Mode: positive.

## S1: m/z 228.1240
m=85.098 i=8
m=96.088 i=7
m=105.033 i=21 C7H5O+
m=109.102 i=7 C8H13+
m=114.093 i=14
m=118.085 i=6 C5H12NO2+
m=127.077 i=6
m=127.112 i=11 C8H15O+
m=130.985 i=8
m=133.103 i=7
m=139.116 i=6
m=143.111 i=6
m=148.887 i=7
m=149.059 i=100 C9H9O2+
m=149.083 i=6
m=150.067 i=17 C9H10O2+•
m=151.081 i=6
m=165.091 i=10 C10H13O2+
m=165.150 i=7
m=175.121 i=10
m=181.116 i=6
m=183.112 i=6
m=197.149 i=7
m=206.064 i=8
m=209.158 i=6
m=211.057 i=6
m=211.098 i=25
m=212.099 i=7
-> Ion formula C11H18NO4+; adduct and structure open. Retention time: 75 s.
Chance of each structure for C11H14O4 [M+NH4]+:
2-(2-Hydroxyethoxy)ethyl benzoate, O=C(OCCOCCO)c1ccccc1: 0.15
3-(1,4-dioxaspiro[4.5]dec-7-en-7-yl)prop-2-enoic acid, O=C(O)C=CC1=CCCC2(C1)OCCO2: 0.03
other: 0.82

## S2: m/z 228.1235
m=95.085 i=10 C7H11+
m=101.053 i=11
m=105.035 i=41
m=107.085 i=12 C8H11+
m=109.025 i=11
m=109.066 i=12 C7H9O+
m=127.088 i=11
m=128.948 i=11
m=135.119 i=9
m=149.060 i=100 C9H9O2+
m=150.064 i=27
m=153.093 i=12
m=169.049 i=14 C8H9O4+
m=169.125 i=10
m=171.101 i=14 C9H15O3+
m=173.064 i=16
m=179.009 i=15
m=181.087 i=12 C10H13O3+
m=193.124 i=14
m=209.156 i=14
m=210.159 i=10
m=211.097 i=78 C11H15O4+
m=211.163 i=10
m=212.080 i=12
m=212.099 i=12
m=213.071 i=11
m=215.023 i=13
m=228.120 i=11 C11H18NO4+ (precursor)
-> Ion formula C11H18NO4+; adduct and structure open. Retention time: 78 s.

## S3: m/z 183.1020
m=89.884 i=2
m=93.069 i=4 C7H9+
m=94.075 i=3
m=95.086 i=5 C7H11+
m=97.065 i=8 C6H9O+
m=98.068 i=2
m=99.044 i=11 C5H7O2+
m=109.065 i=4 C7H9O+
m=109.100 i=5 C8H13+
m=113.059 i=3 C6H9O2+
m=119.085 i=5 C9H11+
m=123.080 i=16 C8H11O+
m=124.087 i=4
m=125.060 i=25 C7H9O2+
m=126.062 i=3
m=127.076 i=5 C7H11O2+
m=135.158 i=2
m=137.097 i=10 C9H13O+
m=141.091 i=4 C8H13O2+
m=141.959 i=3
m=147.085 i=4
m=155.106 i=12 C9H15O2+
m=159.970 i=3
m=165.092 i=35 C10H13O2+
m=166.095 i=6
m=167.107 i=6
m=174.107 i=3
m=183.102 i=100 C10H15O3+ (precursor)
-> Ion formula C10H15O3+; adduct and structure open. Retention time: 120 s.

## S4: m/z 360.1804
m=105.032 i=21
m=154.044 i=4
m=163.029 i=4
m=163.076 i=100 C10H11O2+
m=164.078 i=9
m=167.068 i=5
m=181.050 i=8 C9H9O4+
m=185.078 i=4
m=199.060 i=10 C9H11O5+
m=209.149 i=7
m=244.127 i=4
m=307.175 i=4
m=326.103 i=5
m=343.100 i=6
m=343.150 i=6
m=353.664 i=4
-> Ion formula C20H26NO5+; adduct and structure open. Retention time: 122 s.

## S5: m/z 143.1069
m=83.086 i=14 C6H11+
m=84.089 i=9
m=87.977 i=9
m=91.054 i=9 C7H7+
m=96.966 i=4
m=97.029 i=4
m=97.100 i=93 C7H13+
m=98.107 i=9
m=101.093 i=14
m=105.070 i=10
m=107.086 i=30 C8H11+
m=108.091 i=11
m=111.978 i=8
m=125.096 i=100 C8H13O+
m=126.101 i=17
m=137.162 i=9
m=141.144 i=8
m=143.106 i=81 C8H15O2+ (precursor)
-> Ion C8H15O2+, likely [M+H]+ of C8H14O2; structure open. Retention time: 166 s.
Chance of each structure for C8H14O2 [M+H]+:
CCCC1CCCC(=O)O1: 0.21
gamma-Octanolactone, CCCCC1CCC(=O)O1: 0.12
other: 0.67

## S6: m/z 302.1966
m=99.047 i=9
m=111.082 i=5
m=119.085 i=8 C9H11+
m=123.082 i=5
m=125.059 i=12 C7H9O2+
m=127.077 i=6
m=137.059 i=6 C8H9O2+
m=149.096 i=4 C10H13O+
m=163.112 i=11 C11H15O+
m=167.108 i=12 C10H15O2+
m=189.127 i=7 C13H17O+
m=193.119 i=5
m=207.101 i=4 C12H15O3+
m=207.137 i=9 C13H19O2+
m=209.116 i=48 C12H17O3+
m=210.119 i=8
m=217.089 i=7
m=231.137 i=7 C15H19O2+
m=249.149 i=19 C15H21O3+
m=250.152 i=5
m=251.165 i=6
m=267.158 i=100 C15H23O4+
m=268.162 i=19
m=269.171 i=6
m=283.156 i=4
m=285.134 i=4
m=285.163 i=4
m=302.198 i=5 C15H28NO5+ (precursor)
-> Ion C15H28NO5+, likely [M+NH4]+ of C15H24O5; structure open. Retention time: 191 s.

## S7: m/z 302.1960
m=86.060 i=11
m=101.057 i=19
m=108.056 i=10 C7H8O+•
m=125.063 i=10
m=159.816 i=10
m=163.111 i=12 C11H15O+
m=167.121 i=10
m=168.072 i=10
m=173.095 i=11
m=181.062 i=15
m=181.120 i=12
m=188.097 i=11
m=189.106 i=9
m=191.104 i=15
m=201.090 i=12
m=203.138 i=10
m=207.140 i=16
m=209.118 i=58 C12H17O3+
m=211.091 i=11
m=223.133 i=14 C13H19O3+
m=249.149 i=40 C15H21O3+
m=265.175 i=10
m=267.159 i=100 C15H23O4+
m=268.161 i=22
m=269.148 i=9
m=283.159 i=11
m=284.159 i=16
m=285.204 i=15
-> Ion formula C15H28NO5+; adduct and structure open. Retention time: 194 s.

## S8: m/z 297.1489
m=107.048 i=12 C7H7O+
m=109.025 i=13
m=131.050 i=9
m=132.057 i=13 C9H8O+•
m=135.084 i=8
m=153.074 i=11
m=161.137 i=9
m=163.078 i=12
m=167.141 i=8
m=195.102 i=8 C11H15O3+
m=197.077 i=13
m=197.099 i=12
m=199.079 i=12
m=211.076 i=100 C14H11O2+
m=212.079 i=15
m=213.090 i=11 C14H13O2+
m=217.162 i=9
m=225.091 i=30 C15H13O2+
m=235.197 i=10
m=237.091 i=25 C16H13O2+
m=241.086 i=14 C15H13O3+
m=263.126 i=10
m=263.164 i=10
m=279.137 i=81 C19H19O2+
m=280.142 i=11
m=281.151 i=18
m=295.155 i=13
m=297.148 i=20 C19H21O3+ (precursor)
-> Ion formula C19H21O3+; adduct and structure open. Retention time: 210 s.

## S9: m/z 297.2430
m=85.101 i=10 C6H13+
m=93.068 i=17
m=94.074 i=10
m=95.085 i=52 C7H11+
m=97.101 i=25 C7H13+
m=104.143 i=10
m=107.084 i=15
m=109.099 i=16
m=123.119 i=11
m=125.096 i=18 C8H13O+
m=133.089 i=11
m=135.118 i=34 C10H15+
m=137.141 i=12
m=145.100 i=11 C11H13+
m=172.835 i=11
m=173.134 i=14
m=194.082 i=10
m=209.154 i=11 C13H21O2+
m=252.171 i=11
m=252.244 i=11
m=261.216 i=25
m=277.209 i=13
m=279.231 i=100 C18H31O2+
m=279.279 i=11
m=280.235 i=25
m=281.208 i=12
m=287.179 i=12
m=297.244 i=24 C18H33O3+ (precursor)
-> Ion formula C18H33O3+; adduct and structure open. Retention time: 297 s.

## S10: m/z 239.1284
m=94.076 i=10
m=95.084 i=12
m=99.080 i=9 C6H11O+
m=101.087 i=5
m=105.033 i=47 C7H5O+
m=106.039 i=7
m=107.087 i=7
m=112.037 i=8
m=117.092 i=7 C6H13O2+
m=118.090 i=8
m=123.042 i=7
m=125.093 i=12
m=133.087 i=7 C6H13O3+
m=139.078 i=7
m=146.973 i=10
m=151.910 i=6
m=153.125 i=10
m=162.094 i=6
m=163.076 i=100 C10H11O2+
m=164.083 i=30 C10H12O2+•
m=165.078 i=5
m=177.163 i=6
m=194.104 i=10
m=195.139 i=5 C12H19O2+
m=211.204 i=7
m=221.149 i=6
m=223.176 i=7
-> Ion C13H19O4+, likely [M+H]+ of C13H18O4; structure open. Class: Benzene and substituted derivatives. Retention time: 315 s.
Chance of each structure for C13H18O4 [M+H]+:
1-(2-hydroxypropoxy)propan-2-yl benzoate, CC(O)COCC(C)OC(=O)c1ccccc1: 0.38
1-(1-hydroxypropan-2-yloxy)propan-2-yl benzoate, CC(CO)OCC(C)OC(=O)c1ccccc1: 0.09
other: 0.53

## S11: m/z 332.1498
m=105.033 i=12 C7H5O+
m=133.105 i=5
m=149.060 i=100 C9H9O2+
m=150.063 i=15
m=187.134 i=5
m=277.220 i=6
m=279.234 i=5
m=280.233 i=5
m=295.225 i=5
m=297.245 i=4
m=315.128 i=5
-> Ion formula C18H22NO5+; adduct and structure open. Retention time: 316 s.

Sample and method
Organism or sample type: Homo sapiens
Acquired on: maXis
Study design: Skin and surface swab metabolomics of surfers sampled, covering body sites and the surfboard. The design compares body site and surfboard across volunteers.
Preparation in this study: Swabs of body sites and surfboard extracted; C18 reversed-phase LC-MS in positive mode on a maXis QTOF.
Run details: material: skin swab: Naval; method: C18 reversed phase, positive mode, maXis
Project: Surferbiome Ireland
Keywords: surfer, american gut
MassIVE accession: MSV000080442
